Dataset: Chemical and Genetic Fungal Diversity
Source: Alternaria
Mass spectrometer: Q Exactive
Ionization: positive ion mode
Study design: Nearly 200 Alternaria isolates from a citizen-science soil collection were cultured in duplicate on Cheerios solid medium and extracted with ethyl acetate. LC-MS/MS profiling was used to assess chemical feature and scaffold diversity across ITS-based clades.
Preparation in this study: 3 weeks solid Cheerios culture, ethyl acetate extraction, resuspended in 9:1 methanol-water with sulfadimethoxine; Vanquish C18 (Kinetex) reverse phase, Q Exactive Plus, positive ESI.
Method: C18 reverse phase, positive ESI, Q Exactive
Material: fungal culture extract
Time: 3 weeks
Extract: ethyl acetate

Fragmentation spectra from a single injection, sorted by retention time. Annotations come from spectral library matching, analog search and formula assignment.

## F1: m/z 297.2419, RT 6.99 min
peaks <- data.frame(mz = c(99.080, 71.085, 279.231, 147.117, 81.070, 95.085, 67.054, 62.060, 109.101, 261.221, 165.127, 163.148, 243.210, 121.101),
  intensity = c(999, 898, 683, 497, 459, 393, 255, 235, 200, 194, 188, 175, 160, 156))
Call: Ion formula C18H33O3+; adduct and structure open. Confidence 1.00.
Peak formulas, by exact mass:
279.231 C18H31O2+
261.221 C18H29O+
243.210 C18H27+
165.127 C11H17O+
163.148 C12H19+
147.117 C11H15+
109.101 C8H13+
99.080 C6H11O+
95.085 C7H11+
81.070 C6H9+
71.085 C5H11+
67.054 C5H7+

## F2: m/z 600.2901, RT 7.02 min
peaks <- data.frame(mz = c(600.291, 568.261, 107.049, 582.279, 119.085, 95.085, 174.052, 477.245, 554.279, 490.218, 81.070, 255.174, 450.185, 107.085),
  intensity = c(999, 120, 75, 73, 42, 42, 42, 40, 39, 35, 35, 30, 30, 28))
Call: Ion C30H37F3N7O3+; neutral C30H36F3N7O3, RDBE 15; structure open.
Peak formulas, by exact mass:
600.291 C30H37F3N7O3+ (precursor)
582.279 C30H35F3N7O2+
568.261 C29H33F3N7O2+
554.279 C29H36F2N6O3+•
119.085 C9H11+
107.085 C8H11+
107.049 C7H7O+
95.085 C7H11+
81.070 C6H9+

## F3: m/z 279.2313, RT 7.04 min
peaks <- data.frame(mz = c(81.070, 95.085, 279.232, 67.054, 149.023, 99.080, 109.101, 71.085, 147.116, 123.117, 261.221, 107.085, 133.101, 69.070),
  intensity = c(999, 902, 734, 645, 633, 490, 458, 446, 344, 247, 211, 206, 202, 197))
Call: Ion formula C18H31O2+; adduct and structure open. Confidence 1.00.
Peak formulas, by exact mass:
279.232 C18H31O2+ (precursor)
261.221 C18H29O+
147.116 C11H15+
133.101 C10H13+
123.117 C9H15+
109.101 C8H13+
107.085 C8H11+
99.080 C6H11O+
95.085 C7H11+
81.070 C6H9+
71.085 C5H11+
69.070 C5H9+
67.054 C5H7+

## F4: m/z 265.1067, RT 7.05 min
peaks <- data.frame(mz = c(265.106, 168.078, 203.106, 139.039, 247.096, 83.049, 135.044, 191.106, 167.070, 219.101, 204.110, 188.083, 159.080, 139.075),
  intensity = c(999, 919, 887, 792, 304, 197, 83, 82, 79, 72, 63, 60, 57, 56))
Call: Ion formula C14H17O5+; adduct and structure open. Confidence 1.00.
Peak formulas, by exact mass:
265.106 C14H17O5+ (precursor)
247.096 C14H15O4+
219.101 C13H15O3+
203.106 C13H15O2+
191.106 C12H15O2+
168.078 C9H12O3+•
167.070 C9H11O3+
159.080 C11H11O+
139.075 C8H11O2+
139.039 C7H7O3+
135.044 C8H7O2+
83.049 C5H7O+

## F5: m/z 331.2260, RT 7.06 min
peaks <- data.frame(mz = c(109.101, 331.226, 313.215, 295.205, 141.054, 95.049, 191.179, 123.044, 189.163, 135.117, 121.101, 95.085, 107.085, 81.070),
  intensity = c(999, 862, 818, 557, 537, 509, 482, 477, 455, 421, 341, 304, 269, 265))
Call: Ion formula C21H31O3+; adduct and structure open. Confidence 1.00.
Peak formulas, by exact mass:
331.226 C21H31O3+ (precursor)
313.215 C21H29O2+
295.205 C21H27O+
191.179 C14H23+
189.163 C14H21+
141.054 C7H9O3+
135.117 C10H15+
123.044 C7H7O2+
109.101 C8H13+
107.085 C8H11+
95.085 C7H11+
95.049 C6H7O+
81.070 C6H9+

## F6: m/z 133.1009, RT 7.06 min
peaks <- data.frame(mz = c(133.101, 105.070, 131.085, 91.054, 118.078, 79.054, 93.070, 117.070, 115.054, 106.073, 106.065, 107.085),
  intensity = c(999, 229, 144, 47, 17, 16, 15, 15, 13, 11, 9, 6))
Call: Ion formula C10H13+; adduct and structure open. Likely class: Benzene and substituted derivatives. Possibly formed in the source. Confidence 1.00.
Peak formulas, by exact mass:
133.101 C10H13+ (precursor)
117.070 C9H9+
105.070 C8H9+
93.070 C7H9+
91.054 C7H7+
79.054 C6H7+

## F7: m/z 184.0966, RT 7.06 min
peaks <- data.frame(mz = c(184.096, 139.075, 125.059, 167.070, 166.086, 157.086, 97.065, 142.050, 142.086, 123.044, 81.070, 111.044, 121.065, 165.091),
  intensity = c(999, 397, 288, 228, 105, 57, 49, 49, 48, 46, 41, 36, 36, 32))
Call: C9H14NO3+; most likely C9H13NO3 as [M+H]+. No structure assigned. Confidence 0.91.
Structure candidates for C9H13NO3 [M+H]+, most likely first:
3-Aipta, CC(=O)C1=C(O)C(C(C)C)NC1=O 0.15
something else 0.85
Peak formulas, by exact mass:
184.096 C9H14NO3+ (precursor)
167.070 C9H11O3+
166.086 C9H12NO2+
157.086 C8H13O3+
142.086 C7H12NO2+
142.050 C6H8NO3+
139.075 C8H11O2+
125.059 C7H9O2+
123.044 C7H7O2+
121.065 C8H9O+
111.044 C6H7O2+
97.065 C6H9O+
81.070 C6H9+

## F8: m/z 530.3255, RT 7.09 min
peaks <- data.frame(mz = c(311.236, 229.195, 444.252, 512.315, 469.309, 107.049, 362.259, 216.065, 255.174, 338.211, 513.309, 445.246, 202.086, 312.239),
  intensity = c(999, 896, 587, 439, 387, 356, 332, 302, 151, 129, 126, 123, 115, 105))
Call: Ion formula C34H44NO4+; adduct and structure open. Confidence 0.99.
Peak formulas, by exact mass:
512.315 C34H42NO3+
469.309 C33H41O2+
444.252 C29H34NO3+
362.259 C26H34O+•
338.211 C22H28NO2+
311.236 C22H31O+
255.174 C18H23O+
229.195 C17H25+
216.065 C12H10NO3+
202.086 C12H12NO2+
107.049 C7H7O+

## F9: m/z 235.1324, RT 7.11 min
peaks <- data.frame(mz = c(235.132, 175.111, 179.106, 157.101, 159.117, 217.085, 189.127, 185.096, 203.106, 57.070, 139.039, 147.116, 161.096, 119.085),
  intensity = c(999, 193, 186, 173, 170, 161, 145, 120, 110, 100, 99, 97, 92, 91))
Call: Ion formula C14H19O3+; adduct and structure open. Confidence 1.00.
Peak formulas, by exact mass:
235.132 C14H19O3+ (precursor)
203.106 C13H15O2+
189.127 C13H17O+
185.096 C13H13O+
179.106 C11H15O2+
175.111 C12H15O+
161.096 C11H13O+
159.117 C12H15+
157.101 C12H13+
147.116 C11H15+
139.039 C7H7O3+
119.085 C9H11+
57.070 C4H9+

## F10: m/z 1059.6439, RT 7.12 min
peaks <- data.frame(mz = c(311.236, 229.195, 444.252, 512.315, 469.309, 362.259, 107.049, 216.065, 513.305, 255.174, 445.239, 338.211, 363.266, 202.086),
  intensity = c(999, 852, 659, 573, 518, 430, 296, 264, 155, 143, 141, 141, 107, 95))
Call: Ion formula C68H87N2O8+; adduct and structure open. This ion alone may not settle the call. Confidence 0.92.
Peak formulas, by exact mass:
512.315 C34H42NO3+
469.309 C33H41O2+
445.239 C32H31NO+•
444.252 C29H34NO3+
362.259 C26H34O+•
338.211 C22H28NO2+
311.236 C22H31O+
255.174 C18H23O+
229.195 C17H25+
216.065 C12H10NO3+
202.086 C12H12NO2+
107.049 C7H7O+

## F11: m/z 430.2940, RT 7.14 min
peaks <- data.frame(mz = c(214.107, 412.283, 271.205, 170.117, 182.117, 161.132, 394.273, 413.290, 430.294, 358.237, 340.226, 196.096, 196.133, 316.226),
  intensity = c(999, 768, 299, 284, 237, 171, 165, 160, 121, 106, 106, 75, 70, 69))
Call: C26H39NO4, [M+H]+, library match (level 2). SMILES CCC(C)c1c(O)c(C(=O)C2C3C(C)CC(C)CC3C=CC2C2(C)OC2C)c(O)n1C.
Peak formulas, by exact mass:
430.294 C26H40NO4+ (precursor)
412.283 C26H38NO3+
394.273 C26H36NO2+
358.237 C22H32NO3+
340.226 C22H30NO2+
316.226 C20H30NO2+
214.107 C10H16NO4+
196.133 C11H18NO2+
196.096 C10H14NO3+
182.117 C10H16NO2+
170.117 C9H16NO2+
161.132 C12H17+

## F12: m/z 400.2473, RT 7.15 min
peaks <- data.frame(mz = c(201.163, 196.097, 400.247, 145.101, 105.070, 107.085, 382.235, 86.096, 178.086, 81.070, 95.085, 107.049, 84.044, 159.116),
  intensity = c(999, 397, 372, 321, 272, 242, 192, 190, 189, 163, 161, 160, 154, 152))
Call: Level 3: C24H33NO4 | [M+H]+ | Altersetin or isomer | CC=CC=CC1C=CC2CC(C)CCC2C1(C)C(O)=C1C(=O)C(C(C)O)N=C1O The isomer CC=CC=CC1C=CC2CC(C)CCC2C1(C)C(=O)c1c(O)[nH]c(C(C)O)c1O fits about as well.
Peak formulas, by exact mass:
400.247 C24H34NO4+ (precursor)
201.163 C15H21+
196.097 C10H14NO3+
178.086 C10H12NO2+
159.116 C12H15+
145.101 C11H13+
107.085 C8H11+
105.070 C8H9+
95.085 C7H11+
84.044 C4H6NO+
81.070 C6H9+

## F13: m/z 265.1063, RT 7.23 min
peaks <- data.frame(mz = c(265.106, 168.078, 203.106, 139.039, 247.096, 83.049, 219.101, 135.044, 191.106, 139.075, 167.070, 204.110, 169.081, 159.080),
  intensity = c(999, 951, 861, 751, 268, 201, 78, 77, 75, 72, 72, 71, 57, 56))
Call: Ion formula C14H17O5+; adduct and structure open. Confidence 1.00.
Peak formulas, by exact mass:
265.106 C14H17O5+ (precursor)
247.096 C14H15O4+
219.101 C13H15O3+
203.106 C13H15O2+
191.106 C12H15O2+
168.078 C9H12O3+•
167.070 C9H11O3+
159.080 C11H11O+
139.075 C8H11O2+
139.039 C7H7O3+
135.044 C8H7O2+
83.049 C5H7O+

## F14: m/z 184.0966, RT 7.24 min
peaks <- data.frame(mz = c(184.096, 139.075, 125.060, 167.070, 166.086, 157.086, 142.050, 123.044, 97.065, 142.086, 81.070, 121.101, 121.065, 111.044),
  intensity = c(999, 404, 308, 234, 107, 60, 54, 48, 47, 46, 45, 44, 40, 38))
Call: C9H14NO3+; most likely C9H13NO3 as [M+H]+. No structure assigned. Confidence 0.91.
Structure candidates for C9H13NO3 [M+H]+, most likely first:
3-Aipta, CC(=O)C1=C(O)C(C(C)C)NC1=O 0.15
something else 0.85
Peak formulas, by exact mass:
184.096 C9H14NO3+ (precursor)
167.070 C9H11O3+
166.086 C9H12NO2+
157.086 C8H13O3+
142.086 C7H12NO2+
142.050 C6H8NO3+
139.075 C8H11O2+
125.060 C7H9O2+
123.044 C7H7O2+
121.065 C8H9O+
111.044 C6H7O2+
97.065 C6H9O+
81.070 C6H9+

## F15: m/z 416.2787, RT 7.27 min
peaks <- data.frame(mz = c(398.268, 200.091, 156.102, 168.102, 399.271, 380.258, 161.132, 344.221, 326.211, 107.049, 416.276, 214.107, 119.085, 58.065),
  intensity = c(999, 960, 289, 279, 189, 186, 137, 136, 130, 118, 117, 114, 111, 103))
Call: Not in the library, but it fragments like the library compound (CCC(C)c1c(O)c(C(=O)C2C3C(C)CC(C)CC3C=CC2C2(C)OC2C)c(O)n1C) offset by -14.0157 = -CH2. (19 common, 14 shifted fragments) So [M+H]+ of C25H37NO4. Likely change: one CH2 fewer (demethylated form or lower homolog). The formula is firmer than the structure.
Peak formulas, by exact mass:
416.276 C25H38NO4+ (precursor)
398.268 C25H36NO3+
380.258 C25H34NO2+
344.221 C21H30NO3+
326.211 C21H28NO2+
214.107 C10H16NO4+
200.091 C9H14NO4+
168.102 C9H14NO2+
161.132 C12H17+
156.102 C8H14NO2+
119.085 C9H11+

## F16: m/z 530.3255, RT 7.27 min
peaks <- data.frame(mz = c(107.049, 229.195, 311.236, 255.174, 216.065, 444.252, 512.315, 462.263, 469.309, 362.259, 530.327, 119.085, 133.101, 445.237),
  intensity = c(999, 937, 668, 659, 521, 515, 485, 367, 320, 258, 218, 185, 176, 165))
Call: Ion formula C34H44NO4+; adduct and structure open. Confidence 0.99.
Peak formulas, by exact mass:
530.327 C34H44NO4+ (precursor)
512.315 C34H42NO3+
469.309 C33H41O2+
462.263 C29H36NO4+
445.237 C29H33O4+
444.252 C29H34NO3+
362.259 C26H34O+•
311.236 C22H31O+
255.174 C18H23O+
229.195 C17H25+
216.065 C12H10NO3+
133.101 C10H13+
119.085 C9H11+
107.049 C7H7O+

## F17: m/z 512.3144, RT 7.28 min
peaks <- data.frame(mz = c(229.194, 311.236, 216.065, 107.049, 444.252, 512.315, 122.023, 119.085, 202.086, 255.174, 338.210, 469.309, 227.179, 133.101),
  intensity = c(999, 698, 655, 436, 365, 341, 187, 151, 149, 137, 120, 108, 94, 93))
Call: C34H42NO3+; most likely C34H41NO3 as [M+H]+. No structure assigned. Confidence 0.94.
Structure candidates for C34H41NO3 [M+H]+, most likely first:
CC1=CC2(C)C(=C(C)C3C4CC(C)CC(C)C4C4Oc5ccc(cc5)CC5C=C(C(=O)C2C43)C(O)=N5)C1C (in silico) 0.06
C=CC(C)=CC1(C)C=C(C)C2C3CC(C)CC(C)C3C3Oc4ccc(cc4)CC4C=C(C(=O)N4)C(=O)C1C32 (in silico) 0.04
something else 0.90
Peak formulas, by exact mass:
512.315 C34H42NO3+ (precursor)
469.309 C33H41O2+
444.252 C29H34NO3+
338.210 C22H28NO2+
311.236 C22H31O+
255.174 C18H23O+
229.194 C17H25+
227.179 C17H23+
216.065 C12H10NO3+
202.086 C12H12NO2+
133.101 C10H13+
122.023 C6H4NO2+
119.085 C9H11+
107.049 C7H7O+

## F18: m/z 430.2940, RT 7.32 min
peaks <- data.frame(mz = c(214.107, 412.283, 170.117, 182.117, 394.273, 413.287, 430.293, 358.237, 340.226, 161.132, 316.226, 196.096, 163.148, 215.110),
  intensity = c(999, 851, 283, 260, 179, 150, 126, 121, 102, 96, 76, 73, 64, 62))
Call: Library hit: CCC(C)c1c(O)c(C(=O)C2C3C(C)CC(C)CC3C=CC2C2(C)OC2C)c(O)n1C; C26H39NO4; [M+H]+.
Peak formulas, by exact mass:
430.293 C26H40NO4+ (precursor)
412.283 C26H38NO3+
394.273 C26H36NO2+
358.237 C22H32NO3+
340.226 C22H30NO2+
316.226 C20H30NO2+
214.107 C10H16NO4+
196.096 C10H14NO3+
182.117 C10H16NO2+
170.117 C9H16NO2+
163.148 C12H19+
161.132 C12H17+

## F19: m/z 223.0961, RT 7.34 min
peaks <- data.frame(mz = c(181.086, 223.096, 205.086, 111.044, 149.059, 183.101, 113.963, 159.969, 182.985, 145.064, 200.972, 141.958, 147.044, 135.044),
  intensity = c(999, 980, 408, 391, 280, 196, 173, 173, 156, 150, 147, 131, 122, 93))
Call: C12H15O4+; most likely C12H14O4 as [M+H]+. No structure assigned. Confidence 0.89.
Peak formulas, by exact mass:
223.096 C12H15O4+ (precursor)
205.086 C12H13O3+
181.086 C10H13O3+
149.059 C9H9O2+
147.044 C9H7O2+
145.064 C10H9O+
135.044 C8H7O2+
111.044 C6H7O2+

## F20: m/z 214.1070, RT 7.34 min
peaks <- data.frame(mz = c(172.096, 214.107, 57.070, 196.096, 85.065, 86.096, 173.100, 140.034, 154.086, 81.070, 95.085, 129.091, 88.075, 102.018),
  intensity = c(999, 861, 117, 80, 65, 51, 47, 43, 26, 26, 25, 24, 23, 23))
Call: Ion formula C10H16NO4+; adduct and structure open. Confidence 1.00.
Peak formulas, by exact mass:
214.107 C10H16NO4+ (precursor)
196.096 C10H14NO3+
172.096 C8H14NO3+
140.034 C6H6NO3+
86.096 C5H12N+
85.065 C5H9O+
57.070 C4H9+

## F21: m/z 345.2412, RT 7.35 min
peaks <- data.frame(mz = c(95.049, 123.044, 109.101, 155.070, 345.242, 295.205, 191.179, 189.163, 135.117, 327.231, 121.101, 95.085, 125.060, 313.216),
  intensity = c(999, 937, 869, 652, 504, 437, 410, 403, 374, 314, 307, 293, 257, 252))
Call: Ion formula C22H33O3+; adduct and structure open. Confidence 1.00.
Peak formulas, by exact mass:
345.242 C22H33O3+ (precursor)
327.231 C22H31O2+
313.216 C21H29O2+
295.205 C21H27O+
191.179 C14H23+
189.163 C14H21+
155.070 C8H11O3+
135.117 C10H15+
125.060 C7H9O2+
123.044 C7H7O2+
109.101 C8H13+
95.085 C7H11+
95.049 C6H7O+

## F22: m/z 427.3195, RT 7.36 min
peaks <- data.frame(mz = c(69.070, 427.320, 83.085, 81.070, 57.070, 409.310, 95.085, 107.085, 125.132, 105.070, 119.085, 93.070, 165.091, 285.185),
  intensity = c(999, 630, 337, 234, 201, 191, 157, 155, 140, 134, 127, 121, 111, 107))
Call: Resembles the [M+H]+ spectrum of Ergosterol peroxide (CC(C)C(C)C=CC(C)C1CCC2C1(C)CCC1C23C=CC2(CC(O)CCC12C)OO3, m/z 429.3363); the precursor differs by -H2. (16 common, 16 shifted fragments) Formula C28H42O3, [M+H]+. The scaffold is a hypothesis.
Peak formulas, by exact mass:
427.320 C28H43O3+ (precursor)
409.310 C28H41O2+
119.085 C9H11+
107.085 C8H11+
105.070 C8H9+
95.085 C7H11+
93.070 C7H9+
83.085 C6H11+
81.070 C6H9+
69.070 C5H9+
57.070 C4H9+

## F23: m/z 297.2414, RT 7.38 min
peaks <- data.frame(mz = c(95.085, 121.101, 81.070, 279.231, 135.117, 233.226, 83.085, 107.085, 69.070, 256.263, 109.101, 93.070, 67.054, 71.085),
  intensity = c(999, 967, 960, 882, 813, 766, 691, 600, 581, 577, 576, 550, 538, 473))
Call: Ion formula C18H33O3+; adduct and structure open. Confidence 1.00.
Peak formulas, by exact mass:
279.231 C18H31O2+
233.226 C17H29+
135.117 C10H15+
109.101 C8H13+
107.085 C8H11+
95.085 C7H11+
93.070 C7H9+
83.085 C6H11+
81.070 C6H9+
71.085 C5H11+
69.070 C5H9+
67.054 C5H7+

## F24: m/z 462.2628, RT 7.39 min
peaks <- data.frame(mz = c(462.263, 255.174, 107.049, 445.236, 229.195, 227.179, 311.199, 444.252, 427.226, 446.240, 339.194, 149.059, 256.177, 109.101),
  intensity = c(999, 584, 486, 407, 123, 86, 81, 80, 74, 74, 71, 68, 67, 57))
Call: Ion formula C29H36NO4+; adduct and structure open. Confidence 1.00.
Peak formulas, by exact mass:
462.263 C29H36NO4+ (precursor)
445.236 C29H33O4+
444.252 C29H34NO3+
427.226 C29H31O3+
339.194 C22H27O3+
311.199 C21H27O2+
255.174 C18H23O+
229.195 C17H25+
227.179 C17H23+
149.059 C9H9O2+
109.101 C8H13+
107.049 C7H7O+

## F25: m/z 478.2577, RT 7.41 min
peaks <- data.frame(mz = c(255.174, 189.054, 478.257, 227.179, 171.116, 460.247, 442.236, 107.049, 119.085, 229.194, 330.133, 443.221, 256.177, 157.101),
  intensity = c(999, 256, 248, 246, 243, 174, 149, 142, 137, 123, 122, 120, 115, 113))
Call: Ion formula C29H36NO5+; adduct and structure open. Confidence 0.99.
Peak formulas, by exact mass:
478.257 C29H36NO5+ (precursor)
460.247 C29H34NO4+
443.221 C29H31O4+
442.236 C29H32NO3+
330.133 C18H20NO5+
255.174 C18H23O+
229.194 C17H25+
227.179 C17H23+
189.054 C11H9O3+
171.116 C13H15+
157.101 C12H13+
119.085 C9H11+
107.049 C7H7O+

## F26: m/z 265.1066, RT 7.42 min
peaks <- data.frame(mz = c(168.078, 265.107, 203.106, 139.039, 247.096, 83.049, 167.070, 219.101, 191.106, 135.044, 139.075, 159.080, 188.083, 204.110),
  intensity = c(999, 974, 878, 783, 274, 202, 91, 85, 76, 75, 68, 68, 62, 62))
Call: Ion formula C14H17O5+; adduct and structure open. Confidence 1.00.
Peak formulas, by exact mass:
265.107 C14H17O5+ (precursor)
247.096 C14H15O4+
219.101 C13H15O3+
203.106 C13H15O2+
191.106 C12H15O2+
168.078 C9H12O3+•
167.070 C9H11O3+
159.080 C11H11O+
139.075 C8H11O2+
139.039 C7H7O3+
135.044 C8H7O2+
83.049 C5H7O+

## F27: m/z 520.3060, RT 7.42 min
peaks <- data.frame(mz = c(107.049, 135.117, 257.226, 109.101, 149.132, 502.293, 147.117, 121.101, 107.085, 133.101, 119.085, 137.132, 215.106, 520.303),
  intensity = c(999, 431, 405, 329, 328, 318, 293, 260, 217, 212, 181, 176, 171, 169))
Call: C32H42NO5+; most likely C32H41NO5 as [M+H]+. No structure assigned. Confidence 0.97.
Peak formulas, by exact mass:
520.303 C32H42NO5+ (precursor)
502.293 C32H40NO4+
257.226 C19H29+
215.106 C14H15O2+
149.132 C11H17+
147.117 C11H15+
137.132 C10H17+
135.117 C10H15+
133.101 C10H13+
119.085 C9H11+
109.101 C8H13+
107.085 C8H11+
107.049 C7H7O+

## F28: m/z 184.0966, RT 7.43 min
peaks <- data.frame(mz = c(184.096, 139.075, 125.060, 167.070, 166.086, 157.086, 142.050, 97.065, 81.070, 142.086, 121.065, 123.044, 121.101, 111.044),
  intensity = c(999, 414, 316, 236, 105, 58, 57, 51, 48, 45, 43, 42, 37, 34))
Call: Ion formula C9H14NO3+; adduct and structure open. Confidence 1.00.
Peak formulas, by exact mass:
184.096 C9H14NO3+ (precursor)
167.070 C9H11O3+
166.086 C9H12NO2+
157.086 C8H13O3+
142.086 C7H12NO2+
142.050 C6H8NO3+
139.075 C8H11O2+
125.060 C7H9O2+
123.044 C7H7O2+
121.065 C8H9O+
111.044 C6H7O2+
97.065 C6H9O+
81.070 C6H9+

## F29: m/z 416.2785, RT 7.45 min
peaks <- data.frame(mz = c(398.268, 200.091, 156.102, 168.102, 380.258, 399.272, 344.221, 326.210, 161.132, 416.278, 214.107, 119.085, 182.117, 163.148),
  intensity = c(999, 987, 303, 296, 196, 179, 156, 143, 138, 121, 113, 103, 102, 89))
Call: Level 3: related to the [M+H]+ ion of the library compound, CCC(C)c1c(O)c(C(=O)C2C3C(C)CC(C)CC3C=CC2C2(C)OC2C)c(O)n1C, with -CH2 (-14.0157 Da). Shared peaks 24, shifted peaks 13. So [M+H]+ of C25H37NO4. Suggests one CH2 fewer (demethylated form or lower homolog). Treat the relationship as a lead only.
Peak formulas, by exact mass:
416.278 C25H38NO4+ (precursor)
398.268 C25H36NO3+
380.258 C25H34NO2+
344.221 C21H30NO3+
326.210 C21H28NO2+
214.107 C10H16NO4+
200.091 C9H14NO4+
182.117 C10H16NO2+
168.102 C9H14NO2+
163.148 C12H19+
161.132 C12H17+
156.102 C8H14NO2+
119.085 C9H11+

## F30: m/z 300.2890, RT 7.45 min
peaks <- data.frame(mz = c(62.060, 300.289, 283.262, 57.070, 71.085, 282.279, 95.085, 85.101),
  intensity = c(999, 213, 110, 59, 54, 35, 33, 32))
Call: Putatively Palmitoylethanolamide (C18H37NO2, [M+H]+): CCCCCCCCCCCCCCCC(=O)NCCO The spectrum does not place double bonds or branches.
Peak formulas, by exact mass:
300.289 C18H38NO2+ (precursor)
283.262 C18H35O2+
282.279 C18H36NO+
95.085 C7H11+
85.101 C6H13+
71.085 C5H11+
62.060 C2H8NO+
57.070 C4H9+

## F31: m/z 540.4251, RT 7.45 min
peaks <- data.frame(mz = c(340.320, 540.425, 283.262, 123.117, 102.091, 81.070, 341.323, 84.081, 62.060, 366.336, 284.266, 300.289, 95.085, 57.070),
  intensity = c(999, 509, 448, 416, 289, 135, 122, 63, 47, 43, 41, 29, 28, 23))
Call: Ion formula C31H58NO6+; adduct and structure open. Confidence 0.99.
Peak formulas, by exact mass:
540.425 C31H58NO6+ (precursor)
366.336 C23H44NO2+
340.320 C21H42NO2+
283.262 C18H35O2+
123.117 C9H15+
102.091 C5H12NO+
84.081 C5H10N+
81.070 C6H9+
62.060 C2H8NO+

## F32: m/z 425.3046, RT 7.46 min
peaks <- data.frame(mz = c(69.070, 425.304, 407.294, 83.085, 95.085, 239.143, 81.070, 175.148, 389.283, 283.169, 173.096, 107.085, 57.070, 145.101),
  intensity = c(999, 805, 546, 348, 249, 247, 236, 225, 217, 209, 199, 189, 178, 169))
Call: Ion formula C28H41O3+; adduct and structure open. Confidence 1.00.
Peak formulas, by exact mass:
425.304 C28H41O3+ (precursor)
407.294 C28H39O2+
389.283 C28H37O+
283.169 C19H23O2+
239.143 C17H19O+
175.148 C13H19+
173.096 C12H13O+
145.101 C11H13+
107.085 C8H11+
95.085 C7H11+
83.085 C6H11+
81.070 C6H9+
69.070 C5H9+
57.070 C4H9+

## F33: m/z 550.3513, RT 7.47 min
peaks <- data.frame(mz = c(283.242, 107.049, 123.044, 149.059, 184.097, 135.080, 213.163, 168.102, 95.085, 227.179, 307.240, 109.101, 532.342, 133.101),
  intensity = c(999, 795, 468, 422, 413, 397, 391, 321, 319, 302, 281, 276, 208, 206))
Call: The ion is best explained as C34H48NO5+.
Peak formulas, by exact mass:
532.342 C34H46NO4+
307.240 C23H31+
283.242 C21H31+
227.179 C17H23+
213.163 C16H21+
184.097 C9H14NO3+
168.102 C9H14NO2+
149.059 C9H9O2+
135.080 C9H11O+
133.101 C10H13+
123.044 C7H7O2+
109.101 C8H13+
107.049 C7H7O+
95.085 C7H11+
